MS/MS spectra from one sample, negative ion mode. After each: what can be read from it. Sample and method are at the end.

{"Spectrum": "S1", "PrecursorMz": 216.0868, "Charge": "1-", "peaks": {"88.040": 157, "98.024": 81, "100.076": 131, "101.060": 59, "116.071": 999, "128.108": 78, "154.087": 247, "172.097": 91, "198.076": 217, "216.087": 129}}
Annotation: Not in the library, but it fragments like 2-(3-carboxypropanoylamino)-3-methylpentanoic acid (CCC(C)C(N=C(O)CCC(=O)O)C(=O)O) offset by -14.0157 = -CH2. 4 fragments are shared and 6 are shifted. So [M-H]- of C9H15NO5. Probably one CH2 fewer (demethylated form or lower homolog); the site is not known. The link is tentative. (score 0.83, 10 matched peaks). Eluted at 0.9 min. Energy setting: 30.
Assigned peaks: m/z 98.024 C4H4NO2- (C5H10O3 lost); m/z 116.071 C5H10NO2- (C4H4O3 lost); m/z 128.108 C7H14NO- (C2O4 lost); m/z 154.087 C8H12NO2- (CH2O3 lost); m/z 198.076 C9H12NO4- (H2O lost); m/z 216.087 C9H14NO5- (precursor)

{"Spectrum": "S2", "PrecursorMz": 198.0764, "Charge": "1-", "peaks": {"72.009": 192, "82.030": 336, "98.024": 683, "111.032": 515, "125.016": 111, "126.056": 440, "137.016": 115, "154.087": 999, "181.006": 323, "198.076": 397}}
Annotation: The ion is C9H12NO4-. Estimated probability 0.99. Possibly an in-source product of S1. Eluted at 0.9 min. Energy setting: 30.
Assigned peaks: m/z 72.009 C2H2NO2- (C7H10O2 lost); m/z 82.030 C4H4NO- (C5H8O3 lost); m/z 98.024 C4H4NO2- (C5H8O2 lost); m/z 111.032 C5H5NO2-•; m/z 126.056 C6H8NO2- (C3H4O2 lost); m/z 154.087 C8H12NO2- (CO2 lost); m/z 198.076 C9H12NO4- (precursor)

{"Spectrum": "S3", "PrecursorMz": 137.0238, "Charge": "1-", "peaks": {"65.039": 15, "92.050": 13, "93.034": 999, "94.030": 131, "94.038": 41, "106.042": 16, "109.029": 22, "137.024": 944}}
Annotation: The ion is C7H5O3-. May be an in-source fragment. Estimated probability 1.00. Eluted at 1.0 min. Energy setting: 30.
Assigned peaks: m/z 93.034 C6H5O- (CO2 lost); m/z 137.024 C7H5O3- (precursor)

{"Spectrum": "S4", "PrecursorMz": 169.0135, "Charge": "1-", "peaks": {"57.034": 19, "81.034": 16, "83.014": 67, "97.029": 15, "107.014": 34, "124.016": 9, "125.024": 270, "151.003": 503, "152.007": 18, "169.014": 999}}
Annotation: The ion is C7H5O5-. Class: Benzene and substituted derivatives. Estimated probability 1.00. Eluted at 1.0 min. Energy setting: 30.
Assigned peaks: m/z 83.014 C4H3O2- (C3H2O3 lost); m/z 125.024 C6H5O3- (CO2 lost); m/z 169.014 C7H5O5- (precursor)

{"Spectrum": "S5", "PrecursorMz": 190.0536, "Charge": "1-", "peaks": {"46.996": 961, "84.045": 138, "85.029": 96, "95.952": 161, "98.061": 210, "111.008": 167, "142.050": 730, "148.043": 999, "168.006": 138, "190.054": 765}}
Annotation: [M-H]-, C7H13NO3S, O=C(O)C(CCSC)NC(C)=O, N-acetyl-dl-methionine [level 2]. (Organic acids and derivatives / Carboxylic acids and derivatives). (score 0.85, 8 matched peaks). Eluted at 1.0 min. Energy setting: 30.
Assigned peaks: m/z 46.996 CH3S- (C6H9NO3 lost); m/z 84.045 C4H6NO- (C3H6O2S lost); m/z 98.061 C5H8NO- (C2H4O2S lost); m/z 142.050 C6H8NO3- (CH4S lost); m/z 148.043 C5H10NO2S- (C2H2O lost); m/z 190.054 C7H12NO3S- (precursor)

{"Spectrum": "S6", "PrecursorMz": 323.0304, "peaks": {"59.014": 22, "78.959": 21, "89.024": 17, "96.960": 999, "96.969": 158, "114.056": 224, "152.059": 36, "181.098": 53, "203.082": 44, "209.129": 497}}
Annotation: No confident match or formula. Eluted at 1.0 min. Energy setting: 30.

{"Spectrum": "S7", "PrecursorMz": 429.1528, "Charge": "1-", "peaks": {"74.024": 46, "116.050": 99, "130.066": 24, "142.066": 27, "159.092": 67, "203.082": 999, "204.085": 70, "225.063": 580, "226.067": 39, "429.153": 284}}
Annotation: Level 2: Tryptophan | C11H12N2O2 | [2M+Na-2H]- | NC(Cc1c[nH]c2ccccc12)C(=O)O. Class: Organoheterocyclic compounds / Indoles and derivatives. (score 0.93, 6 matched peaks). Eluted at 1.0 min. Energy setting: 30.
Assigned peaks: m/z 116.050 C8H6N-; m/z 130.066 C9H8N-; m/z 142.066 C10H8N-; m/z 159.092 C10H11N2-; m/z 203.082 C11H11N2O2-; m/z 225.063 C11H10N2NaO2-; m/z 429.153 C22H22N4NaO4- (precursor)

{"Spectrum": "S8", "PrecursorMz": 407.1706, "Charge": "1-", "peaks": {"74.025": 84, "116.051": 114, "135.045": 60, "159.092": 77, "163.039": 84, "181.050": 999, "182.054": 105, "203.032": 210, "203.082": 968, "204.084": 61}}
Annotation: The ion is C22H23N4O4-. Class: Indoles and derivatives. This ion alone may not settle the call. Estimated probability 0.98. Eluted at 1.0 min. Energy setting: 30.
Assigned peaks: m/z 74.025 C2H4NO2-; m/z 116.051 C8H6N-; m/z 135.045 C8H7O2-; m/z 159.092 C10H11N2-; m/z 163.039 C9H7O3-; m/z 181.050 C9H9O4-; m/z 203.082 C11H11N2O2-

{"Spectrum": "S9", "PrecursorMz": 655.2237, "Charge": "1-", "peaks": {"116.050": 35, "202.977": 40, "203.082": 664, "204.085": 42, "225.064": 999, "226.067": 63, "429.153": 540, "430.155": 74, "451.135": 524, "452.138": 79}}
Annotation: Not annotated. Eluted at 1.0 min. Energy setting: 30.

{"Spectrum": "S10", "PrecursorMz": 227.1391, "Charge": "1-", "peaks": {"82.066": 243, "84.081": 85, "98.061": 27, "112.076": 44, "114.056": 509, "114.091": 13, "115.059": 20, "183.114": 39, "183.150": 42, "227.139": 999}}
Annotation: The ion is C11H19N2O3-. Class: Carboxylic acids and derivatives. Estimated probability 1.00. Eluted at 1.0 min. Energy setting: 30.
Assigned peaks: m/z 82.066 C5H8N- (C6H11NO3 lost); m/z 84.081 C5H10N- (C6H9NO3 lost); m/z 98.061 C5H8NO- (C6H11NO2 lost); m/z 112.076 C6H10NO- (C5H9NO2 lost); m/z 114.056 C5H8NO2- (C6H11NO lost); m/z 183.114 C9H15N2O2- (C2H4O lost); m/z 183.150 C10H19N2O- (CO2 lost); m/z 227.139 C11H19N2O3- (precursor)

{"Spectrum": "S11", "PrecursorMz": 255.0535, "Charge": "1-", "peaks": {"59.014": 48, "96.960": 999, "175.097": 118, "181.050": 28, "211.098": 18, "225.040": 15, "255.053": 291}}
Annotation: C8H15O7S-; most likely C8H16O7S as [M-H]-. No structure assigned. Estimated probability 0.98. Eluted at 1.0 min. Energy setting: 30.
Assigned peaks: m/z 59.014 C2H3O2- (C6H12O5S lost); m/z 96.960 HO4S- (C8H14O3 lost); m/z 175.097 C8H15O4- (SO3 lost); m/z 255.053 C8H15O7S- (precursor)

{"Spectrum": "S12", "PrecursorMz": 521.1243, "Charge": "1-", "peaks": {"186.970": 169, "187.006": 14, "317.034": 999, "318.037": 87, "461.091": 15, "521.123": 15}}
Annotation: Unassigned. Eluted at 1.0 min. Energy setting: 30.

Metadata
Organism or sample type: Medicago sativa (alfalfa silage)
MS platform: Thermo Orbitrap Exploris 120
Preparation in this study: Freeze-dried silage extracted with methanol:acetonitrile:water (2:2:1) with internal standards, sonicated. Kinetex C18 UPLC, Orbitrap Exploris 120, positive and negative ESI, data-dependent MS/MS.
Method: negative mode
Material: alfalfa silage
Treatment: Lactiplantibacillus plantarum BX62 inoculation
Sample: chromatography: Reversed phase; Phenomenex Kinetex HILIC (50 x 2.1 mm, 2.6 μm); factor: BX62 inoculation
Title: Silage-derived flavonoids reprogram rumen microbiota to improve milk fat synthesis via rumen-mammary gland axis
